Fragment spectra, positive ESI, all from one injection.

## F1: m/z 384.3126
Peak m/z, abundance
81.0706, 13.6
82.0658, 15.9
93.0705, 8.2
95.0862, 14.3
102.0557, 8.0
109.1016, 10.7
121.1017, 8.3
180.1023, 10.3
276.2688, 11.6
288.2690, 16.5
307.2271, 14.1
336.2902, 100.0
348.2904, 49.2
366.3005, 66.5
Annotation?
The ion is C22H42NO4+. Confidence 0.99. Retention time: 9.0 min.
Peaks: 366.3005 = C22H40NO3+; 348.2904 = C22H38NO2+; 336.2902 = C21H38NO2+; 307.2271 = C19H31O3+; 288.2690 = C20H34N+; 276.2688 = C19H34N+; 180.1023 = C10H14NO2+; 121.1017 = C9H13+; 109.1016 = C8H13+; 102.0557 = C4H8NO2+; 95.0862 = C7H11+; 93.0705 = C7H9+; 82.0658 = C5H8N+; 81.0706 = C6H9+

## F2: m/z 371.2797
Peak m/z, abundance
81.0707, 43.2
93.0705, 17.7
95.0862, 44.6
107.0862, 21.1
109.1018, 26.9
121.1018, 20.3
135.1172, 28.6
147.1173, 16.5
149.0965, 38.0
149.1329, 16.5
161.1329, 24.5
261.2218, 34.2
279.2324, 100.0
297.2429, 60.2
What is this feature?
The ion is C21H39O5+. Confidence 1.00. Retention time: 9.0 min.
Peaks: 297.2429 = C18H33O3+; 279.2324 = C18H31O2+; 261.2218 = C18H29O+; 161.1329 = C12H17+; 149.1329 = C11H17+; 149.0965 = C10H13O+; 147.1173 = C11H15+; 135.1172 = C10H15+; 121.1018 = C9H13+; 109.1018 = C8H13+; 107.0862 = C8H11+; 95.0862 = C7H11+; 93.0705 = C7H9+; 81.0707 = C6H9+

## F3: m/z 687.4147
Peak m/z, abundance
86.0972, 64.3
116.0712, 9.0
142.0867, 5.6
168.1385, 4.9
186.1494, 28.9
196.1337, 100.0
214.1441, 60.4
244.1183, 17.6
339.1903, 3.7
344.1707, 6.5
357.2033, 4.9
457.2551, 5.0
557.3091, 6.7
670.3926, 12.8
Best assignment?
Ion C33H59N4O11+, likely [M+NH4]+ of C33H55N3O11; structure open. Confidence 0.92. Retention time: 9.0 min.
Candidates for C33H55N3O11 [M+NH4]+, with the chance of each: CC(C)C1OC(=O)C(C(C)C)N(C)C(=O)C(C(C)C)OC(=O)C(C(C)C(=O)O)N(C)C(=O)C(C(C)C)OC(=O)C(C(C)C)N(C)C1=O (in silico), p=20%; CC(C)C1OC(=O)C(C(C)C)N(C)C(=O)C(C(C)C)OC(=O)C(C(C)C)N(C)C(=O)C(C(C)C(=O)O)OC(=O)C(C(C)C)N(C)C1=O (in silico), p=3%; something else, p=77%
Peaks: 670.3926 = C33H56N3O11+; 557.3091 = C27H45N2O10+; 457.2551 = C22H37N2O8+; 357.2033 = C17H29N2O6+; 344.1707 = C16H26NO7+; 244.1183 = C11H18NO5+; 214.1441 = C11H20NO3+; 196.1337 = C11H18NO2+; 186.1494 = C10H20NO2+; 168.1385 = C10H18NO+; 142.0867 = C7H12NO2+; 116.0712 = C5H10NO2+; 86.0972 = C5H12N+

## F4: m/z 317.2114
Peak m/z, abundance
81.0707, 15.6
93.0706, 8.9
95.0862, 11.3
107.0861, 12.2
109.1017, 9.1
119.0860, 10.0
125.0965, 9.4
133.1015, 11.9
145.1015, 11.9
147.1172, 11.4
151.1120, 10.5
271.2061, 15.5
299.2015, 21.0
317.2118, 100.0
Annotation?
The ion is C20H29O3+. Confidence 1.00. Retention time: 9.1 min.
Peaks: 317.2118 = precursor; 299.2015 = C20H27O2+; 271.2061 = C19H27O+; 151.1120 = C10H15O+; 147.1172 = C11H15+; 145.1015 = C11H13+; 133.1015 = C10H13+; 125.0965 = C8H13O+; 119.0860 = C9H11+; 109.1017 = C8H13+; 107.0861 = C8H11+; 95.0862 = C7H11+; 93.0706 = C7H9+; 81.0707 = C6H9+

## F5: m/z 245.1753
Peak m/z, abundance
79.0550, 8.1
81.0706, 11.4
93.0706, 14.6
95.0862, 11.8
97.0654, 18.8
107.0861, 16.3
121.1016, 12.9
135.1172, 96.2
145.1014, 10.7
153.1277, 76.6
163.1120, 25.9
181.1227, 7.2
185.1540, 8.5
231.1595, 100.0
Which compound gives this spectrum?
Ion C13H25O4+, likely [M+H]+ of C13H24O4; structure open. Confidence 1.00. Retention time: 9.1 min.
Candidates for C13H24O4 [M+H]+, with the chance of each: Dimethyl undecanedioate, COC(=O)CCCCCCCCCC(=O)OC, p=14%; 12-methoxy-12-oxododecanoic acid, COC(=O)CCCCCCCCCCC(=O)O, p=4%; something else, p=82%
Peaks: 231.1595 = C12H23O4+; 185.1540 = C11H21O2+; 181.1227 = C11H17O2+; 163.1120 = C11H15O+; 153.1277 = C10H17O+; 145.1014 = C11H13+; 135.1172 = C10H15+; 121.1016 = C9H13+; 107.0861 = C8H11+; 97.0654 = C6H9O+; 95.0862 = C7H11+; 93.0706 = C7H9+; 81.0706 = C6H9+; 79.0550 = C6H7+

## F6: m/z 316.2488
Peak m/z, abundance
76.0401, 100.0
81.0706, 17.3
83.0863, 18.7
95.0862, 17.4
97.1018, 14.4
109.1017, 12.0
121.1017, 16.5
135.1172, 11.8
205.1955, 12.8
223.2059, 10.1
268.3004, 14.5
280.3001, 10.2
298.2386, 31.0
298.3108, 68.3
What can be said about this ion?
The ion is C17H34NO4+. Confidence 1.00. Retention time: 9.1 min.
Peaks: 298.2386 = C17H32NO3+; 223.2059 = C15H27O+; 205.1955 = C15H25+; 135.1172 = C10H15+; 121.1017 = C9H13+; 109.1017 = C8H13+; 97.1018 = C7H13+; 95.0862 = C7H11+; 83.0863 = C6H11+; 81.0706 = C6H9+; 76.0401 = C2H6NO2+

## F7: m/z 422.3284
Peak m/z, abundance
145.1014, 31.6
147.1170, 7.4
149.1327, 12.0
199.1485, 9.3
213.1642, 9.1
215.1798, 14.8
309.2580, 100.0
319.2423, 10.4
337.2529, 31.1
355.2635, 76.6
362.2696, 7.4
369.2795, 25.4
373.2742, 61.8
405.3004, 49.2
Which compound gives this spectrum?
[M+NH4]+ of C25H40O4: methyl (3alpha)-3-hydroxy-12-oxocholan-24-oate, COC(=O)CCC(C)C1CCC2C3CCC4CC(O)CCC4(C)C3CC(=O)C12C, or an isomer much like it. Likely class: Steroids and steroid derivatives. Confidence 0.91. Retention time: 9.4 min.
Candidates for C25H40O4 [M+NH4]+, with the chance of each: methyl (3alpha)-3-hydroxy-12-oxocholan-24-oate, COC(=O)CCC(C)C1CCC2C3CCC4CC(O)CCC4(C)C3CC(=O)C12C, p=36%; COC1CCC2(C)C(CCC3C2CC(=O)C2(C)C(C(C)CCC(=O)O)CCC32)C1, p=9%; COC(=O)CCC(C)C1CCC2C3CCC4CCCCC4(C)C3C(O)C(=O)C12C, p=3%; something else, p=52%
Peaks: 405.3004 = C25H41O4+; 373.2742 = C24H37O3+; 369.2795 = C25H37O2+; 362.2696 = C22H36NO3+; 355.2635 = C24H35O2+; 337.2529 = C24H33O+; 319.2423 = C24H31+; 309.2580 = C23H33+; 215.1798 = C16H23+; 213.1642 = C16H21+; 199.1485 = C15H19+; 149.1327 = C11H17+; 147.1170 = C11H15+; 145.1014 = C11H13+

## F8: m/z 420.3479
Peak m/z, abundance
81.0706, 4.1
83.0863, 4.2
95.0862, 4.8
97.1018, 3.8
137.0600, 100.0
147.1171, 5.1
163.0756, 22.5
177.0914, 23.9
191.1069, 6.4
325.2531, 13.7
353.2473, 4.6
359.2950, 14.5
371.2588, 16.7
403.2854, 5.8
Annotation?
The ion is C26H46NO3+. Confidence 0.97. Retention time: 9.5 min.
Peaks: 359.2950 = C24H39O2+; 325.2531 = C23H33O+; 191.1069 = C12H15O2+; 177.0914 = C11H13O2+; 163.0756 = C10H11O2+; 147.1171 = C11H15+; 137.0600 = C8H9O2+; 95.0862 = C7H11+; 83.0863 = C6H11+; 81.0706 = C6H9+

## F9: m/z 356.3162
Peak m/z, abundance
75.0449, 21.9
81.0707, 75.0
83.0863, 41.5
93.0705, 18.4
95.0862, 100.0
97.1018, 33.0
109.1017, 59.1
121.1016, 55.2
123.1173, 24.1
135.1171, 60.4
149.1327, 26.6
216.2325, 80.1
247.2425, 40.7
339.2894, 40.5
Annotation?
The ion is C21H42NO3+. Confidence 1.00. Retention time: 9.5 min.
Peaks: 339.2894 = C21H39O3+; 247.2425 = C18H31+; 216.2325 = C13H30NO+; 149.1327 = C11H17+; 135.1171 = C10H15+; 123.1173 = C9H15+; 121.1016 = C9H13+; 109.1017 = C8H13+; 97.1018 = C7H13+; 95.0862 = C7H11+; 93.0705 = C7H9+; 83.0863 = C6H11+; 81.0707 = C6H9+; 75.0449 = C3H7O2+

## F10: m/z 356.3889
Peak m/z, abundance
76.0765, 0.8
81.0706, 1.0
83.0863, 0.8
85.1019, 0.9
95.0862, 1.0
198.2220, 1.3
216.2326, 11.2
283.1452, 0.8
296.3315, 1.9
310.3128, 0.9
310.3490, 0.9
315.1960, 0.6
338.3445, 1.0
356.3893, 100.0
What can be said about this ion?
The ion is C23H50NO+. Confidence 0.94. Retention time: 9.6 min.
Candidates, with the chance of each: didecyl-(2-hydroxyethyl)-methylazanium, CCCCCCCCCC[N+](C)(CCO)CCCCCCCCCC as [M]+, p=22%; 3-(didecylamino)propan-1-ol, CCCCCCCCCCN(CCCO)CCCCCCCCCC as [M+H]+, p=7%; something else, p=71%
Peaks: 356.3893 = precursor; 310.3490 = C21H44N+; 296.3315 = C20H42N+; 216.2326 = C13H30NO+; 198.2220 = C13H28N+; 95.0862 = C7H11+; 85.1019 = C6H13+; 83.0863 = C6H11+; 81.0706 = C6H9+; 76.0765 = C3H10NO+

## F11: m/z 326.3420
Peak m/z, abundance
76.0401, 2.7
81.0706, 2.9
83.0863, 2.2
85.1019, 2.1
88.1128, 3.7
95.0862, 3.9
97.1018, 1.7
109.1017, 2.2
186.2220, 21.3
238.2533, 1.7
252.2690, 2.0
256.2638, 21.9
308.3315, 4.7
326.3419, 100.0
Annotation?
Ion C21H44NO+, likely [M+H]+ of C21H43NO; structure open. Confidence 0.83. Retention time: 9.6 min.
Peaks: 326.3419 = precursor; 308.3315 = C21H42N+; 256.2638 = C16H34NO+; 252.2690 = C17H34N+; 238.2533 = C16H32N+; 186.2220 = C12H28N+; 109.1017 = C8H13+; 97.1018 = C7H13+; 95.0862 = C7H11+; 88.1128 = C5H14N+; 85.1019 = C6H13+; 83.0863 = C6H11+; 81.0706 = C6H9+

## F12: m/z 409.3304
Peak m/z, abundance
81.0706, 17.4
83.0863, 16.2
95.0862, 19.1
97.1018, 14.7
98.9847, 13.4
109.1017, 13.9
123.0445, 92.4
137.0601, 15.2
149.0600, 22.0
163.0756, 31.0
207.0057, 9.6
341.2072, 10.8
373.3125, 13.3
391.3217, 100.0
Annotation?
Ion C25H45O4+, likely [M+H]+ of C25H44O4; structure open. Confidence 0.94. Retention time: 9.7 min.
Peaks: 391.3217 = C25H43O3+; 373.3125 = C25H41O2+; 163.0756 = C10H11O2+; 149.0600 = C9H9O2+; 137.0601 = C8H9O2+; 123.0445 = C7H7O2+; 109.1017 = C8H13+; 97.1018 = C7H13+; 95.0862 = C7H11+; 83.0863 = C6H11+; 81.0706 = C6H9+

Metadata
Organism or sample type: Mus musculus
Mass spectrometer: Q Exactive
Preparation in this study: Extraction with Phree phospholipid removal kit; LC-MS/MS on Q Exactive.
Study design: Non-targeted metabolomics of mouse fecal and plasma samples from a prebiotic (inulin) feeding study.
Material: feces
Treatment: inulin prebiotic
Extract: Phree phospholipid removal kit
Data set: Plasma and Fecal Samples
Accession: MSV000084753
